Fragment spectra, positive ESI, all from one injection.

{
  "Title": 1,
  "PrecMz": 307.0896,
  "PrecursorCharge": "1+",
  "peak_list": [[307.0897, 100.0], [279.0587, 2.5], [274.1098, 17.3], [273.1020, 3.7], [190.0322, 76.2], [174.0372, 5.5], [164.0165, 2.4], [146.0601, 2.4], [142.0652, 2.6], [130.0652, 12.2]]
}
Composition C18H15N2OS+; not identified further. RT = 8.0 min.
Peaks: 307.0897: C18H15N2OS+ (precursor); 274.1098: C18H14N2O+•; 273.1020: C18H13N2O+ loss of H2S; 190.0322: C10H8NOS+ loss of C8H7N; 174.0372: C10H8NS+ loss of C8H7NO; 130.0652: C9H8N+ loss of C9H7NOS

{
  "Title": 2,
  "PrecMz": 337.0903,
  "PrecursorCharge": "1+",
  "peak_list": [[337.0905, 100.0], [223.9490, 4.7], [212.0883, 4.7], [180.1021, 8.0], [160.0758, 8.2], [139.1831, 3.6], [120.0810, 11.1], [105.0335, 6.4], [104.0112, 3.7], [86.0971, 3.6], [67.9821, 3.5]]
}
Likely formula C15H14N4O4 ([M+Na]+, ion C15H14N4NaO4+). This ion alone may not settle the call. RT = 8.0 min.
Peaks: 337.0905: C15H14N4NaO4+ (precursor); 160.0758: C10H10NO+ loss of C5H4N3NaO3; 120.0810: C8H10N+; 105.0335: C7H5O+; 104.0112: C4H3NNaO+

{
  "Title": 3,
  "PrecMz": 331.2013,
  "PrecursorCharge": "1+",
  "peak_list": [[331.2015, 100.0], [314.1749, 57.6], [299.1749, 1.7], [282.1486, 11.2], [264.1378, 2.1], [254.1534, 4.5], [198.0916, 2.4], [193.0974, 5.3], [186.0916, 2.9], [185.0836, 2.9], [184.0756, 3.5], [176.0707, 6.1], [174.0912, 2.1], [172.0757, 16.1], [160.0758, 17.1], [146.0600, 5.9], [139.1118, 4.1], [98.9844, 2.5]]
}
Likely formula C19H26N2O3 ([M+H]+, ion C19H27N2O3+). RT = 8.2 min.
Peaks: 331.2015: C19H27N2O3+ (precursor); 314.1749: C19H24NO3+ loss of NH3; 282.1486: C18H20NO2+ loss of CH7NO; 254.1534: C17H20NO+ loss of C2H7NO2; 198.0916: C13H12NO+ loss of C6H15NO2; 193.0974: C10H13N2O2+ loss of C9H14O; 186.0916: C12H12NO+ loss of C7H15NO2; 184.0756: C12H10NO+ loss of C7H17NO2; 176.0707: C10H10NO2+ loss of C9H17NO; 172.0757: C11H10NO+ loss of C8H17NO2; 160.0758: C10H10NO+ loss of C9H17NO2; 146.0600: C9H8NO+ loss of C10H19NO2; 139.1118: C9H15O+ loss of C10H12N2O2

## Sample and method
Species: Caenorhabditis elegans
Mass spectrometer: Q Exactive HF
Preparation in this study: Lyophilized worm pellets or media extracted with methanol, dried, resuspended in methanol. Hypersil GOLD C18 UHPLC, water-acetonitrile with formic acid, Q Exactive HF, ESI positive, MS2 top10.
Material: worm body (endo-metabolome)
Method: positive mode, MS2 top10
Strain: N2 (wild type)
Genotype: wild type
Data set: Serotonin biosynthesis and metabolism in C. elegans
